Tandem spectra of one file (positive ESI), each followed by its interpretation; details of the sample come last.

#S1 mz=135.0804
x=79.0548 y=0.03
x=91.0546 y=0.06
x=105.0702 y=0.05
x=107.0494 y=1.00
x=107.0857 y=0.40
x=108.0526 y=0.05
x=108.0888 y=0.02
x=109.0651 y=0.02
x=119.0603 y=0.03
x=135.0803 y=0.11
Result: The ion is C9H11O+. (p = 1.00). Eluted at 143 s.
Annotated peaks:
- 91.0546 = C7H7+ (C2H4O lost)
- 105.0702 = C8H9+ (CH2O lost)
- 107.0494 = C7H7O+ (C2H4 lost)
- 107.0857 = C8H11+ (CO lost)
- 135.0803 = C9H11O+ precursor

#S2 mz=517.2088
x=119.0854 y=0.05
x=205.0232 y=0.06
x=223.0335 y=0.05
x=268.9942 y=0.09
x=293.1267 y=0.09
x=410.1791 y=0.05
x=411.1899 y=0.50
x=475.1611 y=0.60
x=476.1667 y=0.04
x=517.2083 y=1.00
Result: No confident match or formula. Eluted at 144 s.

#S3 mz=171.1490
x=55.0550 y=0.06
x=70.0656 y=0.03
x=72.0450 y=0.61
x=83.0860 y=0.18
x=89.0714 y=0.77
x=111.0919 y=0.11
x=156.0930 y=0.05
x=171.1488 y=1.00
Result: C9H19N2O+; most likely C9H18N2O as [M+H]+. No structure assigned. (p = 0.92). Eluted at 145 s.
Chance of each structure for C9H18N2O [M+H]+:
- 3-Cyclohexyl-1,1-dimethylurea, CN(C)C(=O)NC1CCCCC1: 0.28
- other: 0.72
Annotated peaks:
- 55.0550 = C4H7+
- 70.0656 = C4H8N+
- 72.0450 = C3H6NO+ (C6H13N lost)
- 83.0860 = C6H11+ (C3H8N2O lost)
- 89.0714 = C3H9N2O+ (C6H10 lost)
- 111.0919 = C6H11N2+ (C3H8O lost)
- 171.1488 = C9H19N2O+ precursor

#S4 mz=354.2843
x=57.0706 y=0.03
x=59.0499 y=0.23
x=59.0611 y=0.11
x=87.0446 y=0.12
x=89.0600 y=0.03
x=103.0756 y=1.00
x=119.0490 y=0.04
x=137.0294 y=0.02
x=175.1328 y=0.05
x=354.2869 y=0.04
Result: C17H40NO6+; most likely C17H36O6 as [M+NH4]+. No structure assigned. Likely class: Organooxygen compounds. (p = 0.93). Eluted at 145 s.
Chance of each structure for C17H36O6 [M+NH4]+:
- CCCCOCCOCCOCOCCOCCOCCCC: 0.42
- other: 0.58
Annotated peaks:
- 59.0499 = C3H7O+
- 87.0446 = C4H7O2+
- 103.0756 = C5H11O2+
- 119.0490 = C8H7O+
- 175.1328 = C9H19O3+
- 354.2869 = C17H40NO6+ precursor

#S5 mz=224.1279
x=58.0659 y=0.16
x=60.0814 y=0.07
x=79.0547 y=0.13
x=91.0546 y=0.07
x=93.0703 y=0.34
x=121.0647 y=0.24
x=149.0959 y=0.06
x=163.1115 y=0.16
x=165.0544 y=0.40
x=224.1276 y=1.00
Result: The ion is C12H18NO3+. (p = 1.00). Eluted at 147 s.
Chance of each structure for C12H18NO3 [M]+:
- tyrosine betaine, C[N+](C)(C)C(Cc1ccc(O)cc1)C(=O)O: 0.10
- C[N+](C)(C)CC(OC(=O)O)c1ccccc1 (in silico): 0.05
- other: 0.85
Annotated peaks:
- 58.0659 = C3H8N+
- 60.0814 = C3H10N+
- 79.0547 = C6H7+
- 91.0546 = C7H7+
- 93.0703 = C7H9+
- 121.0647 = C8H9O+
- 149.0959 = C10H13O+ (C2H5NO2 lost)
- 163.1115 = C11H15O+ (CH3NO2 lost)
- 165.0544 = C9H9O3+ (C3H9N lost)
- 224.1276 = C12H18NO3+ precursor

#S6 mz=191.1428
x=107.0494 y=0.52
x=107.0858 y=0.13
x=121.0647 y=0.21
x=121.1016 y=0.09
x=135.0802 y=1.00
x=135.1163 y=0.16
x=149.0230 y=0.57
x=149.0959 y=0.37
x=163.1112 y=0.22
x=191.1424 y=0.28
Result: The ion is C13H19O+. (p = 0.99). Eluted at 150 s.
Annotated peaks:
- 107.0494 = C7H7O+ (C6H12 lost)
- 107.0858 = C8H11+ (C5H8O lost)
- 121.0647 = C8H9O+ (C5H10 lost)
- 121.1016 = C9H13+ (C4H6O lost)
- 135.0802 = C9H11O+ (C4H8 lost)
- 135.1163 = C10H15+ (C3H4O lost)
- 149.0959 = C10H13O+ (C3H6 lost)
- 163.1112 = C11H15O+ (C2H4 lost)
- 191.1424 = C13H19O+ precursor

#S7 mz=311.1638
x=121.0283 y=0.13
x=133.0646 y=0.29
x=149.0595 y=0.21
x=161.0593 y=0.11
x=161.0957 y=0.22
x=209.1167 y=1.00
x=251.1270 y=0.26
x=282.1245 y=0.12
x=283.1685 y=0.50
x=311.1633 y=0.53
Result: The ion is C20H23O3+. (p = 0.99). Eluted at 150 s.
Annotated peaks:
- 121.0283 = C7H5O2+
- 133.0646 = C9H9O+
- 149.0595 = C9H9O2+
- 161.0593 = C10H9O2+
- 161.0957 = C11H13O+
- 209.1167 = C12H17O3+
- 311.1633 = C20H23O3+ precursor

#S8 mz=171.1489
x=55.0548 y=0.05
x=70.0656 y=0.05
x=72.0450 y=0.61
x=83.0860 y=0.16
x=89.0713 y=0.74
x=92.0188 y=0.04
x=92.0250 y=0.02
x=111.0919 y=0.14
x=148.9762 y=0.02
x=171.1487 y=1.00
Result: C9H19N2O+; most likely C9H18N2O as [M+H]+. No structure assigned. (p = 0.92). Eluted at 153 s.
Chance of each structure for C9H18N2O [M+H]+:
- 3-Cyclohexyl-1,1-dimethylurea, CN(C)C(=O)NC1CCCCC1: 0.28
- other: 0.72
Annotated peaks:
- 55.0548 = C4H7+
- 70.0656 = C4H8N+
- 72.0450 = C3H6NO+ (C6H13N lost)
- 83.0860 = C6H11+ (C3H8N2O lost)
- 89.0713 = C3H9N2O+ (C6H10 lost)
- 111.0919 = C6H11N2+ (C3H8O lost)
- 171.1487 = C9H19N2O+ precursor

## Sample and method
Source: Homo sapiens
MS platform: Q-Exactive MS
Study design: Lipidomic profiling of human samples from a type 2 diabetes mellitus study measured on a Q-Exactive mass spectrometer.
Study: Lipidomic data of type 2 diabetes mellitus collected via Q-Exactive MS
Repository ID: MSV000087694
